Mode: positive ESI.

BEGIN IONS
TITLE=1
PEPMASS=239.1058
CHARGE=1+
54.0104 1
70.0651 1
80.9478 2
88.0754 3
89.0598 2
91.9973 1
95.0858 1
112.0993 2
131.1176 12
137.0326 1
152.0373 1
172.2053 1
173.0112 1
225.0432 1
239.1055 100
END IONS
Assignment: 4-(2-Hydroxyethyl)-1-piperazineethanesulfonic acid, O=S(=O)(O)CCN1CCN(CCO)CC1; C8H18N2O4S, [M+H]+. No standard was run. Class: Diazinanes. It comes off at 16.3 min.
Annotated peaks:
m/z 239.1055 C8H19N2O4S+ precursor
m/z 152.0373 C4H10NO3S+ (C4H9NO lost)
m/z 131.1176 C6H15N2O+ (piece *N1CCN(CCO)CC1)
m/z 95.0858 C7H11+
m/z 91.9973 CH2NO4+
m/z 89.0598 C4H9O2+
m/z 88.0754 C4H10NO+
m/z 70.0651 C4H8N+
Ranked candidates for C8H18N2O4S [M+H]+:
0.96 4-(2-Hydroxyethyl)-1-piperazineethanesulfonic acid, O=S(=O)(O)CCN1CCN(CCO)CC1
0.04 something else

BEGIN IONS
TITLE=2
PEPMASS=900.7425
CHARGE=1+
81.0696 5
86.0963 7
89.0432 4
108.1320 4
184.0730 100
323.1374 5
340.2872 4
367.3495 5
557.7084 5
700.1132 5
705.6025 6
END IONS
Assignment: Level 3: PC 44:1 | C52H102NO8P | [M+H]+. Sum composition; the individual chains are not resolved. It comes off at 16.6 min.
Annotated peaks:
m/z 184.0730 C5H15NO4P+
m/z 86.0963 C5H12N+
m/z 81.0696 C6H9+

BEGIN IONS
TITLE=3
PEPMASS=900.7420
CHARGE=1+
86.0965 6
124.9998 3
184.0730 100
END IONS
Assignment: [M+H]+ of PC 44:1, C52H102NO8P (rule-based lipid annotation). Only the total of carbons and double bonds is known. It comes off at 16.7 min.
Annotated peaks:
m/z 184.0730 C5H15NO4P+
m/z 86.0965 C5H12N+

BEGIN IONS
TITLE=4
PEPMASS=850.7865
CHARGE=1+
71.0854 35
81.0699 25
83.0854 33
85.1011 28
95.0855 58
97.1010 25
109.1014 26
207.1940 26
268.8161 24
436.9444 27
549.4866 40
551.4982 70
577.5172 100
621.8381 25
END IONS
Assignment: Tentative composition C53H104NO6+. It comes off at 16.6 min.
Annotated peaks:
m/z 577.5172 C37H69O4+
m/z 549.4866 C35H65O4+
m/z 109.1014 C8H13+
m/z 97.1010 C7H13+
m/z 95.0855 C7H11+
m/z 85.1011 C6H13+
m/z 83.0854 C6H11+
m/z 81.0699 C6H9+
m/z 71.0854 C5H11+

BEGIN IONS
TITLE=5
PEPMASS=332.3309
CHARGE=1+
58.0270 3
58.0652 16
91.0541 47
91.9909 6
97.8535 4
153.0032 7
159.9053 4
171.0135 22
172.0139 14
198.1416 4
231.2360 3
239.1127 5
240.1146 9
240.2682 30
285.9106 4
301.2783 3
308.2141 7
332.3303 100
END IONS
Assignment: [M]+ of C23H42N: Benzyl-dimethyl-tetradecylammonium, CCCCCCCCCCCCCC[N+](C)(C)Cc1ccccc1, or an isomer much like it. Class: Benzene and substituted derivatives. It comes off at 16.6 min.
Annotated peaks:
m/z 332.3303 C23H42N+ precursor
m/z 240.2682 C16H34N+ (C7H8 lost)
m/z 91.0541 C7H7+
m/z 58.0652 C3H8N+
Ranked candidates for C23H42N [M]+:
0.48 Benzyl-dimethyl-tetradecylammonium, CCCCCCCCCCCCCC[N+](C)(C)Cc1ccccc1
0.52 something else

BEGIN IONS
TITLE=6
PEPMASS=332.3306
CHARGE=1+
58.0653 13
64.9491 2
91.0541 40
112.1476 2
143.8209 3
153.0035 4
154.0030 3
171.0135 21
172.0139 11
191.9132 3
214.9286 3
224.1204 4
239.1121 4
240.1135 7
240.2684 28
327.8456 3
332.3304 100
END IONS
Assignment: [M]+ of C23H42N: Benzyl-dimethyl-tetradecylammonium, CCCCCCCCCCCCCC[N+](C)(C)Cc1ccccc1, or an isomer much like it. It comes off at 16.9 min.
Annotated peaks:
m/z 332.3304 C23H42N+ precursor
m/z 240.2684 C16H34N+ (C7H8 lost)
m/z 91.0541 C7H7+
m/z 58.0653 C3H8N+
Ranked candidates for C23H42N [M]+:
0.48 Benzyl-dimethyl-tetradecylammonium, CCCCCCCCCCCCCC[N+](C)(C)Cc1ccccc1
0.52 something else

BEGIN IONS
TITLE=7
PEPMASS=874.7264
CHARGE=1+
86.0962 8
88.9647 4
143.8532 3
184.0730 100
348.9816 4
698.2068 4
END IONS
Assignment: Level 3: PC 42:0 | C50H100NO8P | [M+H]+. Only the total of carbons and double bonds is known. It comes off at 16.5 min.
Annotated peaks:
m/z 184.0730 C5H15NO4P+
m/z 86.0962 C5H12N+

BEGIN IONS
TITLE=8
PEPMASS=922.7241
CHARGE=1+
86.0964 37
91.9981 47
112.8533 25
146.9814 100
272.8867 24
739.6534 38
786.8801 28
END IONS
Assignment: Lipid PC 44:1 (C52H102NO8P, [M+Na]+); chains and positions are not fixed. This ion alone may not settle the call. It comes off at 16.7 min.
Annotated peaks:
m/z 739.6534 C47H88NaO4+
m/z 146.9814 C2H5NaO4P+
m/z 91.9981 CH2NO4+
m/z 86.0964 C5H12N+

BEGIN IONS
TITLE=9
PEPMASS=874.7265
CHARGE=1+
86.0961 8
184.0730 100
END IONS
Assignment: [M+H]+ of PC 42:0, C50H100NO8P (rule-based lipid annotation). It comes off at 16.7 min.
Annotated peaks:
m/z 184.0730 C5H15NO4P+
m/z 86.0961 C5H12N+

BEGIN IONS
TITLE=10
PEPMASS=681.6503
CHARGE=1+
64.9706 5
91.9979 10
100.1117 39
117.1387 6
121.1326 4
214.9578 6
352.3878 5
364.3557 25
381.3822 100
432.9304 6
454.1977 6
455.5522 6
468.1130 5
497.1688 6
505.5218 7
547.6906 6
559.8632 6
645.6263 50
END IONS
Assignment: C42H85N2O4+; most likely C42H84N2O4 as [M+H]+. No structure assigned. Class: Fatty Acyls. It comes off at 16.7 min.
Annotated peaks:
m/z 645.6263 C42H81N2O2+ (2 H2O lost)
m/z 381.3822 C24H49N2O+
m/z 364.3557 C24H46NO+
m/z 117.1387 C6H17N2+
m/z 100.1117 C6H14N+
m/z 91.9979 CH2NO4+
Ranked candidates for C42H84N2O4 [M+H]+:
0.30 CCCCCCC(O)CCCCCCCCCCC(=O)NCCCCCCNC(=O)CCCCCCCCCCC(O)CCCCCC
0.70 something else

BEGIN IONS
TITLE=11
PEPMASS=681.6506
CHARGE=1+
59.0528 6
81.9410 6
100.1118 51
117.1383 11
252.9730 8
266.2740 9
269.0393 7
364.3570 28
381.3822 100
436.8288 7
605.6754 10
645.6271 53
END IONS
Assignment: C42H85N2O4+; most likely C42H84N2O4 as [M+H]+. No structure assigned. Class: Fatty Acyls. It comes off at 16.6 min.
Annotated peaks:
m/z 645.6271 C42H81N2O2+ (2 H2O lost)
m/z 381.3822 C24H49N2O+
m/z 364.3570 C24H46NO+
m/z 117.1383 C6H17N2+
m/z 100.1118 C6H14N+
Ranked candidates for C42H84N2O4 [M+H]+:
0.30 CCCCCCC(O)CCCCCCCCCCC(=O)NCCCCCCNC(=O)CCCCCCCCCCC(O)CCCCCC
0.70 something else

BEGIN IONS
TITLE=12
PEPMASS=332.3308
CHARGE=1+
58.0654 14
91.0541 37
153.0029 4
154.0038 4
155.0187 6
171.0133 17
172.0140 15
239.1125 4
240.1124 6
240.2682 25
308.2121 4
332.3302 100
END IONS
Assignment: [M]+ of C23H42N: Benzyl-dimethyl-tetradecylammonium, CCCCCCCCCCCCCC[N+](C)(C)Cc1ccccc1, or an isomer much like it. Class: Benzene and substituted derivatives. It comes off at 16.5 min.
Annotated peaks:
m/z 332.3302 C23H42N+ precursor
m/z 240.2682 C16H34N+ (C7H8 lost)
m/z 91.0541 C7H7+
m/z 58.0654 C3H8N+
Ranked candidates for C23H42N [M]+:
0.48 Benzyl-dimethyl-tetradecylammonium, CCCCCCCCCCCCCC[N+](C)(C)Cc1ccccc1
0.52 something else

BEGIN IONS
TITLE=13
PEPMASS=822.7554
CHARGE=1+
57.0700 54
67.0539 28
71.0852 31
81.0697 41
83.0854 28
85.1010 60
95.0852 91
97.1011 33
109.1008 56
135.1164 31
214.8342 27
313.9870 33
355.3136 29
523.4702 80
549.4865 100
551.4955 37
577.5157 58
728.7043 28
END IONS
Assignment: Lipid: TG 48:1 (C51H96O6, [M+NH4]+). Sum composition; the individual chains are not resolved. It comes off at 16.7 min.
Annotated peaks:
m/z 728.7043 C49H92O3+•
m/z 549.4865 C35H65O4+
m/z 523.4702 C33H63O4+
m/z 135.1164 C10H15+
m/z 109.1008 C8H13+
m/z 97.1011 C7H13+
m/z 95.0852 C7H11+
m/z 85.1010 C6H13+
m/z 83.0854 C6H11+
m/z 81.0697 C6H9+
m/z 71.0852 C5H11+
m/z 67.0539 C5H7+
m/z 57.0700 C4H9+

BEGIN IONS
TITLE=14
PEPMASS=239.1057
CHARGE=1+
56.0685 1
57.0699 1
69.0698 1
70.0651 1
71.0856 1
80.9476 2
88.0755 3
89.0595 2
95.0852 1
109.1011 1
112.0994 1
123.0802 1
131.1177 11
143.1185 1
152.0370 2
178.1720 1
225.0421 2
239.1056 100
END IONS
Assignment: 4-(2-Hydroxyethyl)-1-piperazineethanesulfonic acid, O=S(=O)(O)CCN1CCN(CCO)CC1; C8H18N2O4S, [M+H]+. No standard was run. Class: Diazinanes. It comes off at 16.9 min.
Annotated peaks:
m/z 239.1056 C8H19N2O4S+ precursor
m/z 152.0370 C4H10NO3S+ (C4H9NO lost)
m/z 143.1185 C7H15N2O+ (piece *CN1CCN(CCO)CC1)
m/z 131.1177 C6H15N2O+ (piece *N1CCN(CCO)CC1)
m/z 123.0802 C8H11O+
m/z 109.1011 C8H13+
m/z 95.0852 C7H11+
m/z 89.0595 C4H9O2+
m/z 88.0755 C4H10NO+
m/z 71.0856 C5H11+
m/z 70.0651 C4H8N+
m/z 69.0698 C5H9+
m/z 57.0699 C4H9+
Ranked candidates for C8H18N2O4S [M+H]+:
0.96 4-(2-Hydroxyethyl)-1-piperazineethanesulfonic acid, O=S(=O)(O)CCN1CCN(CCO)CC1
0.04 something else

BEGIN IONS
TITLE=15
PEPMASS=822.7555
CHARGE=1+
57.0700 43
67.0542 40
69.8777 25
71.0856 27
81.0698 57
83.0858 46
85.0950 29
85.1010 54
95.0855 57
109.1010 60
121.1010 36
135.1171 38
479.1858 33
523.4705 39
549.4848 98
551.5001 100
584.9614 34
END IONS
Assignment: [M+NH4]+ of TG 48:1, C51H96O6 (rule-based lipid annotation). It comes off at 16.8 min.
Annotated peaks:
m/z 549.4848 C35H65O4+
m/z 523.4705 C33H63O4+
m/z 135.1171 C10H15+
m/z 121.1010 C9H13+
m/z 109.1010 C8H13+
m/z 95.0855 C7H11+
m/z 85.1010 C6H13+
m/z 83.0858 C6H11+
m/z 81.0698 C6H9+
m/z 71.0856 C5H11+
m/z 67.0542 C5H7+
m/z 57.0700 C4H9+

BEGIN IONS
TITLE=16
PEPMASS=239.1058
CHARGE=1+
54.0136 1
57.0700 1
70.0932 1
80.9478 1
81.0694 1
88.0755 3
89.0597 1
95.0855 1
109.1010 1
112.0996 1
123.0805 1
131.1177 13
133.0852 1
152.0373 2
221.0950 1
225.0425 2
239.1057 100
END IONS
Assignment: 4-(2-Hydroxyethyl)-1-piperazineethanesulfonic acid, O=S(=O)(O)CCN1CCN(CCO)CC1; C8H18N2O4S, [M+H]+. No standard was run. Class: Diazinanes. It comes off at 16.6 min.
Annotated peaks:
m/z 239.1057 C8H19N2O4S+ precursor
m/z 221.0950 C8H17N2O3S+ (H2O lost)
m/z 152.0373 C4H10NO3S+ (C4H9NO lost)
m/z 133.0852 C6H13O3+
m/z 131.1177 C6H15N2O+ (piece *N1CCN(CCO)CC1)
m/z 123.0805 C8H11O+
m/z 109.1010 C8H13+
m/z 95.0855 C7H11+
m/z 89.0597 C4H9O2+
m/z 88.0755 C4H10NO+
m/z 81.0694 C6H9+
m/z 57.0700 C4H9+
Ranked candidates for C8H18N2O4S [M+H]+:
0.97 4-(2-Hydroxyethyl)-1-piperazineethanesulfonic acid, O=S(=O)(O)CCN1CCN(CCO)CC1
0.03 something else

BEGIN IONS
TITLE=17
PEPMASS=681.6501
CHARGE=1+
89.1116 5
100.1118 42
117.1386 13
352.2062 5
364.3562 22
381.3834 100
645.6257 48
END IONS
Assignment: C42H85N2O4+; most likely C42H84N2O4 as [M+H]+. No structure assigned. Class: Fatty Acyls. It comes off at 16.8 min.
Annotated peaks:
m/z 645.6257 C42H81N2O2+ (2 H2O lost)
m/z 381.3834 C24H49N2O+
m/z 364.3562 C24H46NO+
m/z 117.1386 C6H17N2+
m/z 100.1118 C6H14N+
Ranked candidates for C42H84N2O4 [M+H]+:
0.30 CCCCCCC(O)CCCCCCCCCCC(=O)NCCCCCCNC(=O)CCCCCCCCCCC(O)CCCCCC
0.70 something else

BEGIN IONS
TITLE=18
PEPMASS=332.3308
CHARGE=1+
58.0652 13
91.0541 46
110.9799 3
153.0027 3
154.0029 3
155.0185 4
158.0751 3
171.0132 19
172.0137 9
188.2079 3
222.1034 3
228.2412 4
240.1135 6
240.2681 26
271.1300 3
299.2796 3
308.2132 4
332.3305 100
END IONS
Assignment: [M]+ of C23H42N: Benzyl-dimethyl-tetradecylammonium, CCCCCCCCCCCCCC[N+](C)(C)Cc1ccccc1, or an isomer much like it. Class: Benzene and substituted derivatives. It comes off at 16.2 min.
Annotated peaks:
m/z 332.3305 C23H42N+ precursor
m/z 240.2681 C16H34N+ (C7H8 lost)
m/z 91.0541 C7H7+
m/z 58.0652 C3H8N+
Ranked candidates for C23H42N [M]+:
0.47 Benzyl-dimethyl-tetradecylammonium, CCCCCCCCCCCCCC[N+](C)(C)Cc1ccccc1
0.53 something else

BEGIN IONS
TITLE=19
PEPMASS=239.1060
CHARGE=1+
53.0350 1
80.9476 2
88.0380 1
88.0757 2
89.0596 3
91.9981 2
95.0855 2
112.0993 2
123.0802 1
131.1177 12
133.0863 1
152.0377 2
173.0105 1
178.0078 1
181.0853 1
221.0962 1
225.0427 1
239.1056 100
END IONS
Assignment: 4-(2-Hydroxyethyl)-1-piperazineethanesulfonic acid, O=S(=O)(O)CCN1CCN(CCO)CC1; C8H18N2O4S, [M+H]+. No standard was run. Class: Diazinanes. It comes off at 16.5 min.
Annotated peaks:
m/z 239.1056 C8H19N2O4S+ precursor
m/z 152.0377 C4H10NO3S+ (C4H9NO lost)
m/z 133.0863 C6H13O3+
m/z 131.1177 C6H15N2O+ (piece *N1CCN(CCO)CC1)
m/z 123.0802 C8H11O+
m/z 95.0855 C7H11+
m/z 91.9981 CH2NO4+
m/z 89.0596 C4H9O2+
m/z 88.0757 C4H10NO+
Ranked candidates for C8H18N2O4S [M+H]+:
0.96 4-(2-Hydroxyethyl)-1-piperazineethanesulfonic acid, O=S(=O)(O)CCN1CCN(CCO)CC1
0.04 something else

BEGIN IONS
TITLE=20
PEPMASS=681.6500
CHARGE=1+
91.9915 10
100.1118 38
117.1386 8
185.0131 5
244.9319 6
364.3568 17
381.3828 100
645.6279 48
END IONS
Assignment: C42H85N2O4+; most likely C42H84N2O4 as [M+H]+. No structure assigned. It comes off at 16.2 min.
Annotated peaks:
m/z 645.6279 C42H81N2O2+ (2 H2O lost)
m/z 381.3828 C24H49N2O+
m/z 364.3568 C24H46NO+
m/z 117.1386 C6H17N2+
m/z 100.1118 C6H14N+
Ranked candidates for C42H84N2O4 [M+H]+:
0.30 CCCCCCC(O)CCCCCCCCCCC(=O)NCCCCCCNC(=O)CCCCCCCCCCC(O)CCCCCC
0.70 something else

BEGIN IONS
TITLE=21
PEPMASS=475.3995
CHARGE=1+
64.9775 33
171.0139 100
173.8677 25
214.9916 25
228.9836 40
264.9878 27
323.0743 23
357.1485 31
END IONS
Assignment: No annotation. It comes off at 16.3 min.

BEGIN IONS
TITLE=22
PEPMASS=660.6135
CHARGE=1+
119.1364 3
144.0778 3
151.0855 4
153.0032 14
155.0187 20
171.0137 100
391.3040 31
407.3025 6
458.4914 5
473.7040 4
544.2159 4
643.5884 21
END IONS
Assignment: No annotation. It comes off at 16.9 min.

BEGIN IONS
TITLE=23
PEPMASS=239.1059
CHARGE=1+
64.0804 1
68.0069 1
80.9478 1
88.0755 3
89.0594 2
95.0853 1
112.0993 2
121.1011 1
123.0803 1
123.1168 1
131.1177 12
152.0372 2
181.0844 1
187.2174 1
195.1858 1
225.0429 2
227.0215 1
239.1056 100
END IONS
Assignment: 4-(2-Hydroxyethyl)-1-piperazineethanesulfonic acid, O=S(=O)(O)CCN1CCN(CCO)CC1; C8H18N2O4S, [M+H]+. No standard was run. Class: Diazinanes. It comes off at 16.7 min.
Annotated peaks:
m/z 239.1056 C8H19N2O4S+ precursor
m/z 152.0372 C4H10NO3S+ (C4H9NO lost)
m/z 131.1177 C6H15N2O+ (piece *N1CCN(CCO)CC1)
m/z 123.0803 C8H11O+
m/z 95.0853 C7H11+
m/z 89.0594 C4H9O2+
m/z 88.0755 C4H10NO+
Ranked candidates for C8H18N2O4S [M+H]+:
0.96 4-(2-Hydroxyethyl)-1-piperazineethanesulfonic acid, O=S(=O)(O)CCN1CCN(CCO)CC1
0.04 something else

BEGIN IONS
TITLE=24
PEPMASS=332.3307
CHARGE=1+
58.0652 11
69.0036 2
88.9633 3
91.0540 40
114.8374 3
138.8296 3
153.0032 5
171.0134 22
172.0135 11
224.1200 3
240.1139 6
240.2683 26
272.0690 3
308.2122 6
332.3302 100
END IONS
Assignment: [M]+ of C23H42N: Benzyl-dimethyl-tetradecylammonium, CCCCCCCCCCCCCC[N+](C)(C)Cc1ccccc1, or an isomer much like it. It comes off at 16.4 min.
Annotated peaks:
m/z 332.3302 C23H42N+ precursor
m/z 240.2683 C16H34N+ (C7H8 lost)
m/z 91.0540 C7H7+
m/z 58.0652 C3H8N+
Ranked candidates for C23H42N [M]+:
0.48 Benzyl-dimethyl-tetradecylammonium, CCCCCCCCCCCCCC[N+](C)(C)Cc1ccccc1
0.52 something else

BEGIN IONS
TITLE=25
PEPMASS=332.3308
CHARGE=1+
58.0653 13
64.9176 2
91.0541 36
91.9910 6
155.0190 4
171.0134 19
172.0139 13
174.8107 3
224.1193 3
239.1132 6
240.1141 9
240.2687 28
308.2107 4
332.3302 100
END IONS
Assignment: [M]+ of C23H42N: Benzyl-dimethyl-tetradecylammonium, CCCCCCCCCCCCCC[N+](C)(C)Cc1ccccc1, or an isomer much like it. It comes off at 16.7 min.
Annotated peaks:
m/z 332.3302 C23H42N+ precursor
m/z 240.2687 C16H34N+ (C7H8 lost)
m/z 91.0541 C7H7+
m/z 58.0653 C3H8N+
Ranked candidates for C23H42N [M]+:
0.48 Benzyl-dimethyl-tetradecylammonium, CCCCCCCCCCCCCC[N+](C)(C)Cc1ccccc1
0.52 something else

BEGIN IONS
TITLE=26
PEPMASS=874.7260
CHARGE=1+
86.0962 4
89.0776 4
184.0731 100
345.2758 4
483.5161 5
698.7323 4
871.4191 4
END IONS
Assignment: [M+H]+ of PC 42:0, C50H100NO8P (rule-based lipid annotation). Only the total of carbons and double bonds is known. It comes off at 16.8 min.
Annotated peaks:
m/z 184.0731 C5H15NO4P+

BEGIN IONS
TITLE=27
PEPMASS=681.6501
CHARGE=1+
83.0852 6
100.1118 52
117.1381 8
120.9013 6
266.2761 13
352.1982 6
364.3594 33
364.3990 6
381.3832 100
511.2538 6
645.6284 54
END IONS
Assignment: C42H85N2O4+; most likely C42H84N2O4 as [M+H]+. No structure assigned. Class: Fatty Acyls. It comes off at 16.4 min.
Annotated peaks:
m/z 645.6284 C42H81N2O2+ (2 H2O lost)
m/z 381.3832 C24H49N2O+
m/z 117.1381 C6H17N2+
m/z 100.1118 C6H14N+
m/z 83.0852 C6H11+
Ranked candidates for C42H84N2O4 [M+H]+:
0.30 CCCCCCC(O)CCCCCCCCCCC(=O)NCCCCCCNC(=O)CCCCCCCCCCC(O)CCCCCC
0.70 something else

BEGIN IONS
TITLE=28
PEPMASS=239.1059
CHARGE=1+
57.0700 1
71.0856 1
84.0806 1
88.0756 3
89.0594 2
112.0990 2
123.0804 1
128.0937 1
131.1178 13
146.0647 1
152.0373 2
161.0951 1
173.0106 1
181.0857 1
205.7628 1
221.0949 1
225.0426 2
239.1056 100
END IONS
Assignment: 4-(2-Hydroxyethyl)-1-piperazineethanesulfonic acid, O=S(=O)(O)CCN1CCN(CCO)CC1; C8H18N2O4S, [M+H]+. No standard was run. Class: Diazinanes. It comes off at 16.4 min.
Annotated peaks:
m/z 239.1056 C8H19N2O4S+ precursor
m/z 221.0949 C8H17N2O3S+ (H2O lost)
m/z 152.0373 C4H10NO3S+ (C4H9NO lost)
m/z 131.1178 C6H15N2O+ (piece *N1CCN(CCO)CC1)
m/z 123.0804 C8H11O+
m/z 89.0594 C4H9O2+
m/z 88.0756 C4H10NO+
m/z 84.0806 C5H10N+
m/z 71.0856 C5H11+
m/z 57.0700 C4H9+
Ranked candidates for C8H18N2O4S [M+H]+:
0.96 4-(2-Hydroxyethyl)-1-piperazineethanesulfonic acid, O=S(=O)(O)CCN1CCN(CCO)CC1
0.04 something else

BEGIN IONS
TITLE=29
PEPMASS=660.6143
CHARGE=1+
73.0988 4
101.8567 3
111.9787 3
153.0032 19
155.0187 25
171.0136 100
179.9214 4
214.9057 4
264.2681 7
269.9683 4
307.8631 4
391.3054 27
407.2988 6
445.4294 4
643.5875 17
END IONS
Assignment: Unassigned. It comes off at 16.3 min.

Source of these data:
Sample origin: Homo sapiens
Mass spectrometer: Thermo Q Exactive Orbitrap
Treatment: 13C3 serine tracer
Genotype: wild type
Method: reversed phase C18, positive mode
Time: 24 hours
Material: lung cancer cells
Strain: A549
Title: Compare lipid homeostasis in two distinct non-small cell lung cancer cell lines
